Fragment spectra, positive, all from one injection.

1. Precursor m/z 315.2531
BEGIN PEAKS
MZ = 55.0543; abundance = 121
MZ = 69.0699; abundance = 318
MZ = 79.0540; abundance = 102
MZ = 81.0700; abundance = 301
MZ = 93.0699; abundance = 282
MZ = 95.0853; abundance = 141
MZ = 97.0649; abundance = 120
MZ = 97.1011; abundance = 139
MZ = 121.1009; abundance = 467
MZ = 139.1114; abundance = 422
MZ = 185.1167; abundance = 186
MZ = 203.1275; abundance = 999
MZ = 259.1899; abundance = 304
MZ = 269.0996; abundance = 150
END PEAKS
[M+H]+, C18H34O4, O(CCCC)C(=O)CCCCCCCCC(=O)OCCCC, Dibutyl sebacate [level 2]. Retention 232 s.
Peaks: 55.0543: C4H7+ | 69.0699: C5H9+ | 79.0540: C6H7+ | 81.0700: C6H9+ | 93.0699: C7H9+ | 95.0853: C7H11+ | 97.0649: C6H9O+ | 97.1011: C7H13+ | 121.1009: C9H13+ | 139.1114: C9H15O+ | 185.1167: C10H17O3+ | 203.1275: C10H19O4+ | 259.1899: C14H27O4+ from *OC(=O)CCCCCCCCC(=O)OCCCC

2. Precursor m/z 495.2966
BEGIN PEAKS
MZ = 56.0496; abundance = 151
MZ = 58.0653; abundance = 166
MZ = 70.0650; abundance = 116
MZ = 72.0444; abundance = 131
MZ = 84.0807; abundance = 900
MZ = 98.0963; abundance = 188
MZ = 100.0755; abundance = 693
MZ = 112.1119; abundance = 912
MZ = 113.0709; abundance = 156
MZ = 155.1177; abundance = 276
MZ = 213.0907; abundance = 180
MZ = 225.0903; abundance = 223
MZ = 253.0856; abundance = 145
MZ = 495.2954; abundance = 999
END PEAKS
Likely formula C28H38N4O4 ([M+H]+, ion C28H39N4O4+). Likely class: Macrolactams. Retention 225 s.
Ranked candidates for C28H38N4O4 [M+H]+: O=C1CC2NCCCNCCCCN(CCCN1)C(=O)CCc1ccc(O)c(c1)Oc1ccc2cc1 (in silico) 0.17 | O=C1CC2NCCCNCCCCN(CCCN1)C(=O)C(Cc1ccc(O)cc1)c1cc2ccc1O (in silico) 0.03 | something else 0.80
Peaks: 56.0496: C3H6N+ | 58.0653: C3H8N+ | 70.0650: C4H8N+ | 72.0444: C3H6NO+ | 84.0807: C5H10N+ | 98.0963: C6H12N+ | 100.0755: C5H10NO+ | 112.1119: C7H14N+ | 113.0709: C5H9N2O+ | 155.1177: C8H15N2O+ | 213.0907: C14H13O2+ | 225.0903: C15H13O2+ | 253.0856: C16H13O3+ | 495.2954: C28H39N4O4+ precursor

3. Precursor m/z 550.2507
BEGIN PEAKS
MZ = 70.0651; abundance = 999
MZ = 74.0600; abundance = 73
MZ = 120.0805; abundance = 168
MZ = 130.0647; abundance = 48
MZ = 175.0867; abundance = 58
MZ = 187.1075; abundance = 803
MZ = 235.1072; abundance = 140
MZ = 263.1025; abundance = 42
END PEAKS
The ion is C25H36N5O9+. Likely class: Polypeptides. Retention 217 s.
Peaks: 70.0651: C4H8N+ | 74.0600: C3H8NO+ | 120.0805: C8H10N+ | 130.0647: C9H8N+ | 175.0867: C10H11N2O+ | 187.1075: C8H15N2O3+ | 235.1072: C12H15N2O3+ | 263.1025: C13H15N2O4+

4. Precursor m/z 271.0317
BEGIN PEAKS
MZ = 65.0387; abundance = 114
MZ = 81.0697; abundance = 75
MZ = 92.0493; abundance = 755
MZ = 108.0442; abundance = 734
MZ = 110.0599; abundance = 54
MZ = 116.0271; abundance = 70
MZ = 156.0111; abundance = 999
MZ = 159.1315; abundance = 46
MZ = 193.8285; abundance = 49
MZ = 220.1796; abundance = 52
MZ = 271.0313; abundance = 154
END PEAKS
[M+H]+ of sulfamethizole (C9H10N4O2S2); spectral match. Cc1nnc(NS(=O)(=O)c2ccc(N)cc2)s1. Belongs to Benzenoids / Benzene and substituted derivatives. Retention 227 s.
Peaks: 65.0387: C5H5+ | 92.0493: C6H6N+ from *c1ccc(N)cc1 | 108.0442: C6H6NO+ | 110.0599: C6H8NO+ | 116.0271: C3H6N3S+ | 156.0111: C6H6NO2S+ from *S(=O)(=O)c1ccc(N)cc1 | 271.0313: C9H11N4O2S2+ precursor

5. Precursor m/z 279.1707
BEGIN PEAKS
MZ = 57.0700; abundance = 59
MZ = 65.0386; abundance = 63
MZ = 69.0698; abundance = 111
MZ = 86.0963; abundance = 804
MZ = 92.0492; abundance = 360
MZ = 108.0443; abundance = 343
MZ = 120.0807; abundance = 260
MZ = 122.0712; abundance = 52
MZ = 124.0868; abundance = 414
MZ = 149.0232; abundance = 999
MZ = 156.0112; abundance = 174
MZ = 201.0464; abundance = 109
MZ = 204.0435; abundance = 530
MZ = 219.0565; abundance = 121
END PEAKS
Likely formula C15H22N2O3 ([M+H]+, ion C15H23N2O3+). Retention 237 s.
Ranked candidates for C15H22N2O3 [M+H]+: H-Leu-Phe-OH, CC(C)CC(N)C(=O)NC(Cc1ccccc1)C(=O)O 0.16 | H-Ile-Phe, CCC(C)C(N)C(=O)NC(Cc1ccccc1)C(=O)O 0.11 | something else 0.73
Peaks: 57.0700: C4H9+ | 65.0386: C5H5+ | 69.0698: C5H9+ | 86.0963: C5H12N+ | 92.0492: C6H6N+ | 108.0443: C6H6NO+ | 120.0807: C8H10N+ | 149.0232: C8H5O3+

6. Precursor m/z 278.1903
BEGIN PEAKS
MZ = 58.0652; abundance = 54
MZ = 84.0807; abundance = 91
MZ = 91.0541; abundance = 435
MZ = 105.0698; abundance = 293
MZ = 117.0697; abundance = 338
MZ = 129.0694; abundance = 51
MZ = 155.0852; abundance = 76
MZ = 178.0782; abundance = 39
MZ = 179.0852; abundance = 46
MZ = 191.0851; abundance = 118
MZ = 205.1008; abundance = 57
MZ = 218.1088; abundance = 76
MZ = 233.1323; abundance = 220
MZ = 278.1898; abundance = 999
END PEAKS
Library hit: Amitriptyline; C20H23N; [M+H]+; CN(C)CCC=C1c2ccccc2CCc2ccccc21. Retention 220 s.
Peaks: 58.0652: C3H8N+ dimethyliminium | 84.0807: C5H10N+ | 91.0541: C7H7+ benzyl/tropylium | 105.0698: C8H9+ | 117.0697: C9H9+ | 129.0694: C10H9+ | 155.0852: C12H11+ | 179.0852: C14H11+ (C6H13N lost) | 191.0851: C15H11+ (C5H13N lost) | 205.1008: C16H13+ from *C=C1c2ccccc2CCc2ccccc21 | 218.1088: C17H14+• | 233.1323: C18H17+ (C2H7N lost) | 278.1898: C20H24N+ precursor

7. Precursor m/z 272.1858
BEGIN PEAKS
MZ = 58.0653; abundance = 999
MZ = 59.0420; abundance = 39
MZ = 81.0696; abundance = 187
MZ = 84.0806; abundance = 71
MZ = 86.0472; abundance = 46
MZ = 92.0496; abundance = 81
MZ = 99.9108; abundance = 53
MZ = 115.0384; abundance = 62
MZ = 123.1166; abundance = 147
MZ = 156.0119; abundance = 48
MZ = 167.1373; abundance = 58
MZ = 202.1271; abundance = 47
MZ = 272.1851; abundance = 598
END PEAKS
Likely formula C14H25NO4 ([M+H]+, ion C14H26NO4+). Likely class: Fatty Acyls. Retention 224 s.
Ranked candidates for C14H25NO4 [M+H]+: COC(=O)CCC(=O)OC1CC(C)(C)NC(C)(C)C1 0.25 | CC1(C)CC(OC(=O)CCCC(=O)O)CC(C)(C)N1 0.23 | CC(CC(=O)OC1CC(C)(C)NC(C)(C)C1)C(=O)O 0.04 | something else 0.48
Peaks: 58.0653: C3H8N+ | 81.0696: C6H9+ | 84.0806: C5H10N+ | 92.0496: C6H6N+ | 115.0384: C5H7O3+ | 123.1166: C9H15+ | 272.1851: C14H26NO4+ precursor

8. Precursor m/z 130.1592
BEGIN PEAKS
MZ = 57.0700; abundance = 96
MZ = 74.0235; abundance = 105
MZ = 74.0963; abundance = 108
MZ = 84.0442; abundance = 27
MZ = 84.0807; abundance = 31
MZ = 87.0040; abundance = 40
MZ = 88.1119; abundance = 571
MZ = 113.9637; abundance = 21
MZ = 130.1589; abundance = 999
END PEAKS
The ion is C8H20N+. Retention 214 s.
Peaks: 57.0700: C4H9+ (C4H11N lost) | 74.0963: C4H12N+ (C4H8 lost) | 88.1119: C5H14N+ (C3H6 lost) | 130.1589: C8H20N+ precursor

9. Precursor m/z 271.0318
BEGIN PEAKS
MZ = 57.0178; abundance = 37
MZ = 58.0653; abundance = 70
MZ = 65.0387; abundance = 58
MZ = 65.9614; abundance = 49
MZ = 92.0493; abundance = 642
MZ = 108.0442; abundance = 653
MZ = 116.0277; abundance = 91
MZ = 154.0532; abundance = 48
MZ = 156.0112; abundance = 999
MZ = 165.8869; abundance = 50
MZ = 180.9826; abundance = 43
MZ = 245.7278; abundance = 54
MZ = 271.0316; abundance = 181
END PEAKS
[M+H]+, C9H10N4O2S2, c1(S(=O)(=O)Nc2nnc(C)s2)ccc(N)cc1, sulfamethizole [level 2]. Compound class: Benzenoids / Benzene and substituted derivatives. Retention 219 s.
Peaks: 65.0387: C5H5+ | 92.0493: C6H6N+ from *c1ccc(N)cc1 | 108.0442: C6H6NO+ | 116.0277: C3H6N3S+ | 156.0112: C6H6NO2S+ from *S(=O)(=O)c1ccc(N)cc1 | 271.0316: C9H11N4O2S2+ precursor

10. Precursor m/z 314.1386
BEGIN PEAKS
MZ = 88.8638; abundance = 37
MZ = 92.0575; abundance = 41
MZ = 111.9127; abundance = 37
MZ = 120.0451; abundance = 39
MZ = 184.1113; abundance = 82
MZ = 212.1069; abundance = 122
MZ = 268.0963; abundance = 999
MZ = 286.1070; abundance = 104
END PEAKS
[M+H]+ of C18H19NO4: Coumarin 314, CCOC(=O)c1cc2cc3c4c(c2oc1=O)CCCN4CCC3, or an isomer much like it. Likely class: Coumarins and derivatives. Retention 229 s.
Ranked candidates for C18H19NO4 [M+H]+: Coumarin 314, CCOC(=O)c1cc2cc3c4c(c2oc1=O)CCCN4CCC3 0.45 | something else 0.55
Peaks: 184.1113: C13H14N+ | 212.1069: C14H14NO+ | 268.0963: C16H14NO3+ (C2H6O lost) | 286.1070: C16H16NO4+ (C2H4 lost)

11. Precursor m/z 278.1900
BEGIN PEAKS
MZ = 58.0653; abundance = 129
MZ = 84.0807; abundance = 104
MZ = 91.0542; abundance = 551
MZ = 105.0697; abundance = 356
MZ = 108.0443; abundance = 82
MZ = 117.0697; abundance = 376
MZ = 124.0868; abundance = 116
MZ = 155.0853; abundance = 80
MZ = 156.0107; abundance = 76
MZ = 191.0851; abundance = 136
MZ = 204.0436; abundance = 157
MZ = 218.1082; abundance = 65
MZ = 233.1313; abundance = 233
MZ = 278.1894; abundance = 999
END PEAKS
The ion is C20H24N+. Likely class: Dibenzocycloheptenes. Retention 227 s.
Peaks: 58.0653: C3H8N+ | 84.0807: C5H10N+ | 91.0542: C7H7+ | 105.0697: C8H9+ | 117.0697: C9H9+ | 155.0853: C12H11+ | 191.0851: C15H11+ (C5H13N lost) | 218.1082: C17H14+• | 233.1313: C18H17+ (C2H7N lost) | 278.1894: C20H24N+ precursor

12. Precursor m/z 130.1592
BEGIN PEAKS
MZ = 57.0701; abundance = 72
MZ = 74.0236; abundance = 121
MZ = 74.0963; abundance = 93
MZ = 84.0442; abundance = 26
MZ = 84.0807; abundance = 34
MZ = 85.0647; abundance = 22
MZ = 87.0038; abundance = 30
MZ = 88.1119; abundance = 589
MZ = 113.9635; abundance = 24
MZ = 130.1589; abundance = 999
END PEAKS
The ion is C8H20N+. Likely class: Organonitrogen compounds. Retention 225 s.
Peaks: 57.0701: C4H9+ (C4H11N lost) | 74.0963: C4H12N+ (C4H8 lost) | 88.1119: C5H14N+ (C3H6 lost) | 130.1589: C8H20N+ precursor

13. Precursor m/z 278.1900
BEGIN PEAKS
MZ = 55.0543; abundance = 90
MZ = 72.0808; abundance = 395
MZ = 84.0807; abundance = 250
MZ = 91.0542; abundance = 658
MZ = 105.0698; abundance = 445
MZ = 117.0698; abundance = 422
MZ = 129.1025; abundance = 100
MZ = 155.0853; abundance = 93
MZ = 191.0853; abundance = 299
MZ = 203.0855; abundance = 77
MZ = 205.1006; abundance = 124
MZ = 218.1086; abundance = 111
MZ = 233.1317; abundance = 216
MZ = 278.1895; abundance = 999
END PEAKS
Level 3: C20H23N | [M+H]+ | Amitriptyline or isomer | c1ccc2c(c1)C(=CCCN(C)C)c1ccccc1CC2. Belongs to Benzenoids / Dibenzocycloheptenes. Retention 212 s.
Peaks: 84.0807: C5H10N+ | 91.0542: C7H7+ | 105.0698: C8H9+ | 117.0698: C9H9+ | 155.0853: C12H11+ | 191.0853: C15H11+ (C5H13N lost) | 205.1006: C16H13+ (C4H11N lost) | 218.1086: C17H14+• | 233.1317: C18H17+ (C2H7N lost) | 278.1895: C20H24N+ precursor

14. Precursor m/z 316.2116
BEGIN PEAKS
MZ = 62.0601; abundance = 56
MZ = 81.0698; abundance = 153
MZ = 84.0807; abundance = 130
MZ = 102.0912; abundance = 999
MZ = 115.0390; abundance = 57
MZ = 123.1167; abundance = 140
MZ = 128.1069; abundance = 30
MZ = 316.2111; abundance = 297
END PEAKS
The ion is C16H30NO5+. Retention 217 s.
Peaks: 62.0601: C2H8NO+ | 81.0698: C6H9+ | 84.0807: C5H10N+ | 102.0912: C5H12NO+ | 115.0390: C5H7O3+ | 123.1167: C9H15+ | 316.2111: C16H30NO5+ precursor

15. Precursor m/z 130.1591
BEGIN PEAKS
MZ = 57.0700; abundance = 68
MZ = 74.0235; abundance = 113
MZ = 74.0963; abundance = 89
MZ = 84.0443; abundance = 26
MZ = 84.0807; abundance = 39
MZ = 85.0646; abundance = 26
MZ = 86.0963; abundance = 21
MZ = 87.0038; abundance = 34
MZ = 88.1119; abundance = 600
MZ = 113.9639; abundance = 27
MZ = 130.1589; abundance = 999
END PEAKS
The ion is C8H20N+. Likely class: Organonitrogen compounds. Retention 221 s.
Peaks: 57.0700: C4H9+ (C4H11N lost) | 74.0963: C4H12N+ (C4H8 lost) | 88.1119: C5H14N+ (C3H6 lost) | 130.1589: C8H20N+ precursor

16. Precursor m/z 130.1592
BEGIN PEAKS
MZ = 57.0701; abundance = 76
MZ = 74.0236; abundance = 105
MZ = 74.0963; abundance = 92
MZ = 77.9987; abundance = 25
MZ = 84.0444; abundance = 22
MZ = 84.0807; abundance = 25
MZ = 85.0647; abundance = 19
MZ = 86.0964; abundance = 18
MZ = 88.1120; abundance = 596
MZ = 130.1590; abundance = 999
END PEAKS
The ion is C8H20N+. Likely class: Organonitrogen compounds. Retention 232 s.
Peaks: 57.0701: C4H9+ (C4H11N lost) | 74.0963: C4H12N+ (C4H8 lost) | 88.1120: C5H14N+ (C3H6 lost) | 130.1590: C8H20N+ precursor

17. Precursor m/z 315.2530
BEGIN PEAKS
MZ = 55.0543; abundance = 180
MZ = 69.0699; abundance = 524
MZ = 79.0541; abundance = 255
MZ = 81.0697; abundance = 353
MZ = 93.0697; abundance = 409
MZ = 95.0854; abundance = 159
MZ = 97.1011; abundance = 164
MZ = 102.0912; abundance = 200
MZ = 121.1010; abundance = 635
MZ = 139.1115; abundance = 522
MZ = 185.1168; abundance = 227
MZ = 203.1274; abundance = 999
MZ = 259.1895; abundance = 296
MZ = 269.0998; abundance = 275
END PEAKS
[M+H]+ of Dibutyl sebacate (C18H34O4); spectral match. C(CC)COC(=O)CCCCCCCCC(=O)OCCCC. Retention 228 s.
Peaks: 55.0543: C4H7+ | 69.0699: C5H9+ | 79.0541: C6H7+ | 81.0697: C6H9+ | 93.0697: C7H9+ | 95.0854: C7H11+ | 97.1011: C7H13+ | 121.1010: C9H13+ | 139.1115: C9H15O+ | 185.1168: C10H17O3+ | 203.1274: C10H19O4+ | 259.1895: C14H27O4+ from *OC(=O)CCCCCCCCC(=O)OCCCC

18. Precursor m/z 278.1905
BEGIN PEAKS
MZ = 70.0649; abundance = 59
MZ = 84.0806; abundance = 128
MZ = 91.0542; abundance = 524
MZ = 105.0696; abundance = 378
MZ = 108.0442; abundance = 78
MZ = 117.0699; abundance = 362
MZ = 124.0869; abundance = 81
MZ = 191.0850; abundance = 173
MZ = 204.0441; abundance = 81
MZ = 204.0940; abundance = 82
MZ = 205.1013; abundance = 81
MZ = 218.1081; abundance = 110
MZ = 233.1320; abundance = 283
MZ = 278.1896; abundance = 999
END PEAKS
The ion is C20H24N+. Likely class: Dibenzocycloheptenes. Retention 223 s.
Peaks: 70.0649: C4H8N+ | 84.0806: C5H10N+ | 91.0542: C7H7+ | 105.0696: C8H9+ | 117.0699: C9H9+ | 191.0850: C15H11+ (C5H13N lost) | 204.0940: C16H12+• | 205.1013: C16H13+ (C4H11N lost) | 218.1081: C17H14+• | 233.1320: C18H17+ (C2H7N lost) | 278.1896: C20H24N+ precursor

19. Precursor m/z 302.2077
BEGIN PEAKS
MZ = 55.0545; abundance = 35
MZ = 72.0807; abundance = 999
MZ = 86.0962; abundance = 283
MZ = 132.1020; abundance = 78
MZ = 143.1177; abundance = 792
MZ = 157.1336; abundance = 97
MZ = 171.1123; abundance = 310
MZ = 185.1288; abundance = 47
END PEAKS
Likely formula C14H27N3O4 ([M+H]+, ion C14H28N3O4+). Retention 222 s.
Ranked candidates for C14H27N3O4 [M+H]+: Ala-Val-Ile, CCC(C)C(NC(=O)C(NC(=O)C(C)N)C(C)C)C(=O)O 0.18 | Ala-Val-Leu, CC(C)CC(NC(=O)C(NC(=O)C(C)N)C(C)C)C(=O)O 0.12 | something else 0.70
Peaks: 72.0807: C4H10N+ | 86.0962: C5H12N+ | 132.1020: C6H14NO2+ | 143.1177: C7H15N2O+ | 157.1336: C8H17N2O+ | 171.1123: C8H15N2O2+ | 185.1288: C9H17N2O2+

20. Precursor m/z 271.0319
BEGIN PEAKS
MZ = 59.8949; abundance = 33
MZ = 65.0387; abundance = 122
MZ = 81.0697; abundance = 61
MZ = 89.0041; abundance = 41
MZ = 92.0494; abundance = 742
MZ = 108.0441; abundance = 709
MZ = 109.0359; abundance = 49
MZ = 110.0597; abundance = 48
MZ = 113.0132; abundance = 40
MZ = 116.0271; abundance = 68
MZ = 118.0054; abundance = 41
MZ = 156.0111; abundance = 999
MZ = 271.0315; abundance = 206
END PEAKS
C9H10N4O2S2, seen as [M+H]+. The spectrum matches sulfamethizole, Cc1nnc(NS(=O)(=O)c2ccc(N)cc2)s1 (MSI level 2). Retention 230 s.
Peaks: 65.0387: C5H5+ | 92.0494: C6H6N+ from *c1ccc(N)cc1 | 108.0441: C6H6NO+ | 110.0597: C6H8NO+ | 116.0271: C3H6N3S+ | 156.0111: C6H6NO2S+ from *S(=O)(=O)c1ccc(N)cc1 | 271.0315: C9H11N4O2S2+ precursor

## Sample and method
Organism or sample type: Mus musculus
MS platform: Q Exactive
Project: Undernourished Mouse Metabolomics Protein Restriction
